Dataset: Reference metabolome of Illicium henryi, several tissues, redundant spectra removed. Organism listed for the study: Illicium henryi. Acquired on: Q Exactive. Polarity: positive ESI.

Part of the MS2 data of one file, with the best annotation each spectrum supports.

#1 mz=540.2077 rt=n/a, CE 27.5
(55.0187, 5%) (C3H3O+);(57.0343, 10%) (C3H5O+);(61.0291, 5%) (C2H5O2+);(69.0342, 13%) (C4H5O+);(71.0135, 2%);(73.0290, 12%) (C3H5O2+);
(81.0341, 2%);(85.0289, 22%) (C4H5O2+);(87.0446, 2%);(91.0546, 100%) (C7H7+);(97.0287, 15%) (C5H5O2+);(99.0441, 1%);
(103.0392, 1%);(107.0494, 5%) (C7H7O+);(109.0287, 2%);(115.0391, 6%) (C5H7O3+);(127.0389, 5%) (C6H7O3+);(133.0494, 7%) (C5H9O4+);
(145.0493, 6%) (C6H9O4+);(163.0597, 2%);(229.0860, 3%);(241.0691, 1%);(259.0812, 1%)
Annotation: Likely formula C25H30O12 ([M+NH4]+, ion C25H34NO12+).

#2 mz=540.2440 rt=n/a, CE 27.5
(57.0343, 2%);(73.0290, 4%);(79.0546, 2%);(91.0545, 3%);(93.0701, 2%);(103.0544, 2%);
(105.0701, 10%) (C8H9+);(107.0493, 3%);(115.0541, 2%);(117.0701, 3%);(121.0649, 3%);(123.0804, 2%);
(129.0697, 2%);(133.0646, 11%) (C9H9O+);(137.0595, 4%) (C8H9O2+);(151.0752, 9%) (C9H11O2+);(161.0595, 11%) (C10H9O2+);(162.0674, 2%);
(167.0700, 16%) (C9H11O3+);(175.0754, 3%);(177.0907, 100%) (C11H13O2+);(181.0858, 5%) (C10H13O3+);(189.0908, 5%) (C12H13O2+);(193.0857, 36%) (C11H13O3+);
(195.1015, 4%);(221.1170, 9%) (C13H17O3+);(343.1528, 2%);(361.1636, 13%)
Annotation: Likely formula C26H34O11 ([M+NH4]+, ion C26H38NO11+).
Possible structures for C26H34O11 [M+NH4]+ (probability): 0.08 COc1cc(C2Oc3c(OC)cc(CCCO)cc3C2COC2OCC(O)C(O)C2O)cc(OC)c1O (in silico); 0.03 COc1cc(C2Oc3c(OC)cc(CCCOC4OCC(O)C(O)C4O)cc3C2CO)cc(OC)c1O (in silico); 0.89 something else

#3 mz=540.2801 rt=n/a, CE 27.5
(69.0341, 3%);(79.0547, 4%);(81.0704, 4%);(85.0289, 10%) (C4H5O2+);(91.0545, 4%) (C7H7+);(93.0702, 5%) (C7H9+);
(95.0496, 3%);(105.0701, 9%) (C8H9+);(107.0494, 12%) (C7H7O+);(107.0860, 3%);(109.0649, 3%);(119.0856, 5%) (C9H11+);
(121.0647, 4%);(122.0363, 4%);(133.0647, 23%) (C9H9O+);(137.0596, 100%) (C8H9O2+);(145.0650, 3%);(145.1010, 10%) (C11H13+);
(147.1168, 5%) (C11H15+);(151.0754, 4%) (C9H11O2+);(157.1005, 3%);(167.0699, 20%) (C9H11O3+);(173.0958, 9%) (C12H13O+);(175.1115, 26%) (C12H15O+);
(205.1221, 14%) (C13H17O2+);(207.1377, 12%) (C13H19O2+);(237.1479, 5%) (C14H21O3+);(361.2002, 49%)
Annotation: Likely formula C27H38O10 ([M+NH4]+, ion C27H42NO10+).
Possible structures for C27H38O10 [M+NH4]+ (probability): 0.16 COc1cc(CC(C)C(C)Cc2cc(OC)c(OC3OC(CO)C(O)C(O)C3O)c(OC)c2)ccc1O; 0.84 something else

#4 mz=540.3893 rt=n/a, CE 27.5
(55.0551, 22%) (C4H7+);(67.0550, 29%) (C5H7+);(69.0705, 25%) (C5H9+);(71.0498, 20%) (C4H7O+);(79.0547, 38%) (C6H7+);(81.0703, 67%) (C6H9+);
(91.0546, 54%) (C7H7+);(93.0702, 100%) (C7H9+);(95.0496, 20%) (C6H7O+);(95.0858, 50%) (C7H11+);(105.0701, 75%) (C8H9+);(107.0857, 66%) (C8H11+);
(109.1013, 51%) (C8H13+);(111.0807, 17%) (C7H11O+);(119.0856, 67%) (C9H11+);(121.1012, 40%) (C9H13+);(127.1116, 15%) (C8H15O+);(131.0853, 19%) (C10H11+);
(133.1010, 33%) (C10H13+);(135.1167, 22%) (C10H15+);(145.1010, 43%) (C11H13+);(147.1167, 22%) (C11H15+);(159.1166, 44%) (C12H15+);(161.1322, 56%) (C12H17+);
(175.1480, 16%) (C13H19+);(201.1632, 32%) (C15H21+);(219.1741, 46%) (C15H23O+);(237.1837, 29%)
Annotation: Likely formula C30H50O7 ([M+NH4]+, ion C30H54NO7+).

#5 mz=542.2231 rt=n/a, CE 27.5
(103.0544, 5%) (C8H7+);(107.0493, 2%);(119.0492, 1%);(120.0807, 100%) (C8H10N+);(131.0489, 3%);(147.0439, 2%);
(149.0595, 2%);(166.0859, 27%) (C9H12NO2+);(179.0698, 1%)
Annotation: Best ion formula, uncertain: C25H36NO12+.

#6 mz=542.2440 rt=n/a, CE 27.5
(55.0186, 3%);(55.0551, 2%);(57.0342, 2%);(61.0292, 2%);(67.0549, 13%) (C5H7+);(69.0341, 5%) (C4H5O+);
(71.0497, 2%);(81.0339, 2%);(81.0704, 10%) (C6H9+);(85.0289, 20%) (C4H5O2+);(93.0701, 3%);(95.0493, 3%);
(95.0858, 8%) (C7H11+);(97.0287, 7%) (C5H5O2+);(99.0445, 3%);(109.0286, 2%);(109.1014, 67%) (C8H13+);(119.0854, 5%) (C9H11+);
(121.1009, 2%);(125.0597, 7%) (C7H9O2+);(127.0390, 4%) (C6H7O3+);(137.0959, 100%) (C9H13O+);(145.0495, 4%) (C6H9O4+);(155.1064, 30%) (C9H15O2+);
(165.0907, 44%) (C10H13O2+);(183.1012, 16%) (C10H15O3+);(201.1118, 70%) (C10H17O4+);(219.1233, 2%)
Annotation: Likely formula C22H36O14 ([M+NH4]+, ion C22H40NO14+).

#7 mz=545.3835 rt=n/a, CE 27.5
(55.0550, 41%) (C4H7+);(57.0343, 17%) (C3H5O+);(67.0549, 82%) (C5H7+);(69.0706, 19%) (C5H9+);(79.0548, 90%) (C6H7+);(81.0340, 58%) (C5H5O+);
(81.0704, 74%) (C6H9+);(83.0497, 13%) (C5H7O+);(83.0861, 28%) (C6H11+);(85.0289, 31%) (C4H5O2+);(91.0546, 55%) (C7H7+);(93.0703, 78%) (C7H9+);
(95.0495, 36%) (C6H7O+);(95.0858, 42%) (C7H11+);(105.0701, 47%) (C8H9+);(107.0858, 31%) (C8H11+);(109.1014, 15%) (C8H13+);(119.0857, 35%) (C9H11+);
(121.1013, 27%) (C9H13+);(129.0697, 12%) (C10H9+);(131.0855, 24%) (C10H11+);(133.1011, 19%) (C10H13+);(145.1008, 12%) (C11H13+);(147.1166, 18%) (C11H15+);
(193.1231, 18%) (C12H17O2+);(211.1325, 25%) (C12H19O3+);(527.3755, 12%) (C33H51O5+ (H2O lost));(545.3866, 100%) (C33H53O6+ precursor)
Annotation: Composition C33H53O6+; not identified further.

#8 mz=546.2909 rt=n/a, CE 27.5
(55.0187, 20%) (C3H3O+);(57.0343, 53%) (C3H5O+);(61.0291, 24%) (C2H5O2+);(67.0549, 10%) (C5H7+);(69.0341, 68%) (C4H5O+);(73.0290, 100%) (C3H5O2+);
(79.0547, 10%) (C6H7+);(81.0342, 11%) (C5H5O+);(81.0704, 58%) (C6H9+);(85.0288, 100%) (C4H5O2+);(91.0545, 9%) (C7H7+);(93.0702, 21%) (C7H9+);
(95.0859, 30%) (C7H11+);(97.0287, 82%) (C5H5O2+);(105.0702, 23%) (C8H9+);(107.0857, 18%) (C8H11+);(115.0390, 39%) (C5H7O3+);(119.0855, 37%) (C9H11+);
(127.0388, 24%) (C6H7O3+);(133.0493, 26%) (C5H9O4+);(133.1008, 17%) (C10H13+);(145.0493, 19%) (C6H9O4+);(147.1165, 9%) (C11H15+);(159.1160, 11%);
(161.1322, 23%) (C12H17+);(189.1634, 41%) (C14H21+);(217.1583, 15%) (C15H21O+);(235.1687, 23%) (C15H23O2+)
Annotation: Likely formula C26H40O11 ([M+NH4]+, ion C26H44NO11+).

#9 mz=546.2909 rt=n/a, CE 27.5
(55.0187, 20%) (C3H3O+);(57.0343, 50%) (C3H5O+);(61.0292, 14%) (C2H5O2+);(67.0550, 13%) (C5H7+);(69.0342, 47%) (C4H5O+);(73.0290, 73%) (C3H5O2+);
(79.0547, 13%) (C6H7+);(81.0704, 53%) (C6H9+);(85.0289, 87%) (C4H5O2+);(91.0546, 16%) (C7H7+);(93.0703, 36%) (C7H9+);(95.0858, 29%) (C7H11+);
(97.0287, 71%) (C5H5O2+);(105.0701, 30%) (C8H9+);(107.0857, 18%) (C8H11+);(109.1015, 13%) (C8H13+);(115.0390, 34%) (C5H7O3+);(119.0853, 25%) (C9H11+);
(123.1168, 13%) (C9H15+);(127.0387, 18%) (C6H7O3+);(133.0493, 21%) (C5H9O4+);(133.1010, 24%) (C10H13+);(145.0493, 20%) (C6H9O4+);(147.1168, 11%) (C11H15+);
(161.1326, 13%) (C12H17+);(189.1636, 32%) (C14H21+);(217.1587, 19%) (C15H21O+);(235.1689, 100%) (C15H23O2+)
Annotation: Likely formula C26H40O11 ([M+NH4]+, ion C26H44NO11+). Likely class: Prenol lipids.

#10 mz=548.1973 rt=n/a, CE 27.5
(61.0291, 6%) (C2H5O2+);(69.0342, 46%) (C4H5O+);(81.0341, 5%) (C5H5O+);(85.0289, 36%) (C4H5O2+);(95.0131, 9%) (C5H3O2+);(95.0494, 12%) (C6H7O+);
(97.0286, 12%) (C5H5O2+);(107.0496, 11%) (C7H7O+);(119.0492, 5%) (C8H7O+);(123.0441, 18%) (C7H7O2+);(125.0598, 8%) (C7H9O2+);(127.0389, 5%) (C6H7O3+);
(131.0493, 8%) (C9H7O+);(135.0803, 6%) (C9H11O+);(137.0597, 5%) (C8H9O2+);(140.0467, 18%) (C7H8O3+•);(147.0442, 4%) (C9H7O2+);(151.0753, 5%) (C9H11O2+);
(153.0545, 9%) (C8H9O3+);(155.0702, 33%) (C8H11O3+);(163.0755, 15%) (C10H11O2+);(167.0700, 77%) (C9H11O3+);(179.0698, 9%) (C10H11O3+);(180.0779, 11%) (C10H12O3+•);
(194.0935, 81%) (C11H14O3+•);(195.1009, 12%);(215.0544, 8%) (C9H11O6+);(369.1174, 100%) (C17H21O9+)
Annotation: Likely formula C23H30O14 ([M+NH4]+, ion C23H34NO14+).

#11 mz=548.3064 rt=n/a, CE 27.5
(57.0343, 7%) (C3H5O+);(67.0549, 12%) (C5H7+);(69.0341, 9%) (C4H5O+);(69.0705, 7%) (C5H9+);(73.0290, 11%) (C3H5O2+);(79.0548, 8%) (C6H7+);
(81.0703, 15%) (C6H9+);(85.0290, 16%) (C4H5O2+);(91.0545, 11%) (C7H7+);(93.0702, 15%) (C7H9+);(95.0859, 14%) (C7H11+);(97.0288, 9%) (C5H5O2+);
(105.0701, 26%) (C8H9+);(107.0857, 13%) (C8H11+);(109.1014, 51%) (C8H13+);(117.0699, 16%) (C9H9+);(119.0854, 22%) (C9H11+);(121.1010, 9%) (C9H13+);
(131.0854, 20%) (C10H11+);(133.1011, 9%) (C10H13+);(145.1010, 47%) (C11H13+);(147.1162, 6%) (C11H15+);(159.1166, 28%) (C12H15+);(161.1326, 7%) (C12H17+);
(173.1325, 7%) (C13H17+);(201.1635, 100%) (C15H21+);(219.1738, 16%) (C15H23O+);(293.1713, 11%)
Annotation: Likely formula C26H42O11 ([M+NH4]+, ion C26H46NO11+).

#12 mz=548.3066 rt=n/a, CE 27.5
(55.0551, 22%) (C4H7+);(67.0549, 62%) (C5H7+);(69.0341, 25%) (C4H5O+);(69.0706, 22%) (C5H9+);(79.0548, 42%) (C6H7+);(81.0704, 69%) (C6H9+);
(85.0289, 38%) (C4H5O2+);(91.0546, 43%) (C7H7+);(93.0702, 96%) (C7H9+);(95.0859, 100%) (C7H11+);(97.0288, 21%) (C5H5O2+);(105.0702, 73%) (C8H9+);
(107.0858, 97%) (C8H11+);(109.1015, 50%) (C8H13+);(117.0701, 17%) (C9H9+);(119.0856, 70%) (C9H11+);(121.1011, 65%) (C9H13+);(123.0801, 16%) (C8H11O+);
(131.0854, 38%) (C10H11+);(133.1012, 39%) (C10H13+);(135.1167, 31%) (C10H15+);(145.1012, 71%) (C11H13+);(147.1165, 25%) (C11H15+);(159.1166, 46%) (C12H15+);
(161.1322, 52%) (C12H17+);(173.1324, 16%) (C13H17+);(201.1636, 73%) (C15H21+);(219.1742, 57%) (C15H23O+)
Annotation: Likely formula C26H42O11 ([M+NH4]+, ion C26H46NO11+).

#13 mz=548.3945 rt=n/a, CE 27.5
(55.0550, 2%);(67.0548, 4%);(69.0706, 13%) (C5H9+);(74.0969, 5%) (C4H12N+);(79.0548, 5%) (C6H7+);(81.0704, 6%) (C6H9+);
(83.0861, 12%) (C6H11+);(91.0546, 8%) (C7H7+);(93.0702, 14%) (C7H9+);(95.0857, 7%) (C7H11+);(105.0701, 12%) (C8H9+);(107.0860, 10%) (C8H11+);
(109.0654, 3%);(109.1014, 4%) (C8H13+);(117.0697, 7%) (C9H9+);(119.0855, 7%) (C9H11+);(121.0648, 65%) (C8H9O+);(121.1010, 5%) (C9H13+);
(130.0778, 2%);(131.0857, 7%) (C10H11+);(133.1012, 4%);(135.0804, 100%) (C9H11O+);(145.1011, 52%) (C11H13+);(147.1170, 4%);
(149.0963, 5%) (C10H13O+);(159.1165, 12%) (C12H15+);(201.1636, 49%) (C15H21+);(219.1744, 18%) (C15H23O+)
Annotation: Best ion formula, uncertain: C32H54NO6+.

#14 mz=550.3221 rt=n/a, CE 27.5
(55.0187, 11%);(57.0343, 24%) (C3H5O+);(61.0291, 9%);(67.0549, 13%) (C5H7+);(69.0342, 29%) (C4H5O+);(69.0705, 15%) (C5H9+);
(73.0290, 29%);(81.0704, 26%) (C6H9+);(85.0289, 68%) (C4H5O2+);(91.0546, 18%) (C7H7+);(93.0703, 26%) (C7H9+);(95.0858, 42%) (C7H11+);
(97.0287, 34%) (C5H5O2+);(105.0701, 54%) (C8H9+);(107.0858, 36%) (C8H11+);(109.1014, 30%) (C8H13+);(115.0390, 14%) (C5H7O3+);(119.0856, 33%) (C9H11+);
(121.1012, 23%) (C9H13+);(123.1165, 9%) (C9H15+);(127.0390, 13%) (C6H7O3+);(133.0493, 15%) (C5H9O4+);(133.1011, 39%) (C10H13+);(145.0490, 16%) (C6H9O4+);
(147.1167, 78%) (C11H15+);(161.1323, 19%) (C12H17+);(203.1792, 100%) (C15H23+);(221.1896, 26%) (C15H25O+)
Annotation: Level 3: related to the [M+NH4]+ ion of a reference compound, CC(O)C=CC1C(C)CC(OC2OC(COC3OCC(O)(CO)C3O)C(O)C(O)C2O)CC1(C)C, with +C2H2 (+26.0157 Da). Likely C26H44O11, observed as [M+NH4]+. Reads as C2H2 more (two carbons and a double bond). The scaffold is a hypothesis.

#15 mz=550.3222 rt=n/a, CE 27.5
(57.0343, 10%) (C3H5O+);(67.0549, 9%) (C5H7+);(69.0342, 13%) (C4H5O+);(69.0705, 8%) (C5H9+);(73.0290, 12%);(81.0704, 19%) (C6H9+);
(85.0289, 38%) (C4H5O2+);(91.0546, 8%) (C7H7+);(93.0703, 15%) (C7H9+);(95.0859, 29%) (C7H11+);(97.0288, 17%) (C5H5O2+);(105.0702, 30%) (C8H9+);
(107.0859, 15%) (C8H11+);(109.1014, 25%) (C8H13+);(115.0392, 9%) (C5H7O3+);(119.0855, 26%) (C9H11+);(121.1012, 19%) (C9H13+);(123.1169, 12%) (C9H15+);
(127.0389, 11%) (C6H7O3+);(133.0494, 9%) (C5H9O4+);(133.1011, 18%) (C10H13+);(135.1166, 11%) (C10H15+);(145.0494, 11%) (C6H9O4+);(147.1167, 62%) (C11H15+);
(161.1324, 10%) (C12H17+);(203.1793, 100%) (C15H23+);(221.1897, 50%) (C15H25O+);(239.2001, 9%) (C15H27O2+)
Annotation: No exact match. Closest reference: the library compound, CC(O)C=CC1C(C)CC(OC2OC(COC3OCC(O)(CO)C3O)C(O)C(O)C2O)CC1(C)C ([M+NH4]+ 524.3065), shifted by +26.0157 (+C2H2). Formula C26H44O11, [M+NH4]+. Reads as C2H2 more (two carbons and a double bond). Treat the relationship as a lead only.

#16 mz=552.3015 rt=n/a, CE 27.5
(55.0550, 14%) (C4H7+);(57.0343, 19%) (C3H5O+);(67.0549, 29%) (C5H7+);(69.0342, 24%) (C4H5O+);(69.0705, 26%) (C5H9+);(79.0547, 24%) (C6H7+);
(81.0704, 98%) (C6H9+);(83.0860, 15%) (C6H11+);(85.0289, 39%) (C4H5O2+);(91.0545, 18%) (C7H7+);(93.0702, 54%) (C7H9+);(95.0859, 67%) (C7H11+);
(97.0286, 18%) (C5H5O2+);(105.0701, 25%) (C8H9+);(107.0858, 91%) (C8H11+);(109.1014, 55%) (C8H13+);(113.0962, 20%) (C7H13O+);(119.0857, 14%) (C9H11+);
(121.1013, 66%) (C9H13+);(123.1170, 52%) (C9H15+);(135.1167, 26%) (C10H15+);(147.0435, 14%) (C9H7O2+);(149.1327, 26%) (C11H17+);(163.1481, 41%) (C12H19+);
(177.1636, 71%) (C13H21+);(205.1586, 35%) (C14H21O+);(223.1689, 100%) (C14H23O2+);(241.1806, 16%) (C14H25O3+)
Annotation: Likely formula C25H42O12 ([M+NH4]+, ion C25H46NO12+). Likely class: Fatty Acyls.

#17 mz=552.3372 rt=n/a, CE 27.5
(55.0186, 4%);(55.0551, 4%) (C4H7+);(57.0342, 7%) (C3H5O+);(67.0550, 5%) (C5H7+);(69.0342, 10%) (C4H5O+);(69.0706, 6%) (C5H9+);
(73.0290, 11%) (C3H5O2+);(79.0546, 5%) (C6H7+);(81.0704, 23%) (C6H9+);(85.0290, 37%) (C4H5O2+);(93.0703, 16%) (C7H9+);(95.0859, 14%) (C7H11+);
(97.0287, 18%) (C5H5O2+);(107.0859, 17%) (C8H11+);(109.0288, 4%) (C6H5O2+);(109.1015, 17%) (C8H13+);(115.0394, 7%) (C5H7O3+);(121.1012, 9%) (C9H13+);
(123.1169, 100%) (C9H15+);(127.0389, 11%) (C6H7O3+);(133.0495, 11%) (C5H9O4+);(135.1168, 49%) (C10H15+);(145.0497, 13%) (C6H9O4+);(149.1324, 25%) (C11H17+);
(163.0599, 8%) (C6H11O5+);(205.1950, 49%) (C15H25+);(259.0814, 6%) (C11H15O7+);(295.1022, 13%) (C11H19O9+)
Annotation: Likely formula C26H46O11 ([M+NH4]+, ion C26H50NO11+).

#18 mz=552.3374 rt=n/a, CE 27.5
(55.0187, 6%);(57.0343, 12%) (C3H5O+);(61.0291, 6%);(67.0549, 9%) (C5H7+);(69.0342, 16%) (C4H5O+);(69.0705, 7%) (C5H9+);
(73.0290, 18%);(79.0547, 5%) (C6H7+);(81.0704, 25%) (C6H9+);(85.0289, 63%) (C4H5O2+);(93.0702, 26%) (C7H9+);(95.0859, 22%) (C7H11+);
(97.0287, 26%) (C5H5O2+);(107.0858, 26%) (C8H11+);(109.0288, 5%);(109.1014, 24%) (C8H13+);(115.0391, 14%) (C5H7O3+);(121.1013, 14%) (C9H13+);
(123.1169, 100%) (C9H15+);(127.0389, 16%) (C6H7O3+);(133.0494, 19%) (C5H9O4+);(135.1167, 49%) (C10H15+);(145.0494, 22%) (C6H9O4+);(149.1324, 100%) (C11H17+);
(163.0598, 17%) (C6H11O5+);(205.1949, 76%) (C15H25+);(259.0807, 9%) (C11H15O7+);(295.1021, 25%) (C11H19O9+)
Annotation: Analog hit: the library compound | CC(O)C=CC1C(C)CC(OC2OC(COC3OCC(O)(CO)C3O)C(O)C(O)C2O)CC1(C)C | [M+NH4]+ | delta +28.0313 | +C2H4. That gives C26H46O11 ([M+NH4]+). The scaffold is a hypothesis.

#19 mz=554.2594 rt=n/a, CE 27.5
(85.0289, 17%) (C4H5O2+);(95.0495, 14%) (C6H7O+);(105.0702, 12%) (C8H9+);(107.0494, 39%) (C7H7O+);(111.0443, 9%) (C6H7O2+);(121.0648, 10%) (C8H9O+);
(123.0441, 18%) (C7H7O2+);(125.0595, 12%) (C7H9O2+);(133.0646, 9%) (C9H9O+);(137.0596, 89%) (C8H9O2+);(143.0855, 25%) (C11H11+);(151.0390, 29%) (C8H7O3+);
(151.0753, 19%) (C9H11O2+);(153.0545, 14%) (C8H9O3+);(163.0751, 11%) (C10H11O2+);(165.0908, 12%) (C10H13O2+);(167.0701, 100%) (C9H11O3+);(171.0801, 36%) (C12H11O+);
(181.0500, 12%) (C9H9O4+);(181.0856, 52%) (C10H13O3+);(183.0654, 9%) (C9H11O4+);(188.0829, 21%) (C12H12O2+•);(195.1013, 17%) (C11H15O3+);(203.1065, 69%) (C13H15O2+);
(221.1169, 33%) (C13H17O3+);(251.1273, 27%) (C14H19O4+);(357.1692, 31%) (C21H25O5+);(375.1793, 23%)
Annotation: Likely formula C27H36O11 ([M+NH4]+, ion C27H40NO11+).

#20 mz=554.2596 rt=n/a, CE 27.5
(79.0548, 10%) (C6H7+);(85.0290, 10%) (C4H5O2+);(91.0547, 14%) (C7H7+);(93.0703, 13%) (C7H9+);(95.0496, 18%) (C6H7O+);(105.0702, 12%) (C8H9+);
(107.0495, 38%) (C7H7O+);(111.0444, 12%) (C6H7O2+);(121.0645, 10%) (C8H9O+);(123.0440, 20%) (C7H7O2+);(125.0596, 14%) (C7H9O2+);(137.0596, 79%) (C8H9O2+);
(143.0855, 42%) (C11H11+);(151.0391, 15%) (C8H7O3+);(151.0752, 20%) (C9H11O2+);(153.0544, 18%) (C8H9O3+);(163.0745, 10%);(165.0913, 9%) (C10H13O2+);
(167.0701, 73%) (C9H11O3+);(171.0802, 48%) (C12H11O+);(181.0856, 64%) (C10H13O3+);(183.0652, 13%) (C9H11O4+);(188.0831, 34%) (C12H12O2+•);(195.1011, 16%) (C11H15O3+);
(203.1066, 100%) (C13H15O2+);(221.1170, 24%) (C13H17O3+);(251.1267, 12%);(357.1692, 33%) (C21H25O5+)
Annotation: Likely formula C27H36O11 ([M+NH4]+, ion C27H40NO11+). Likely class: Lignan glycosides.
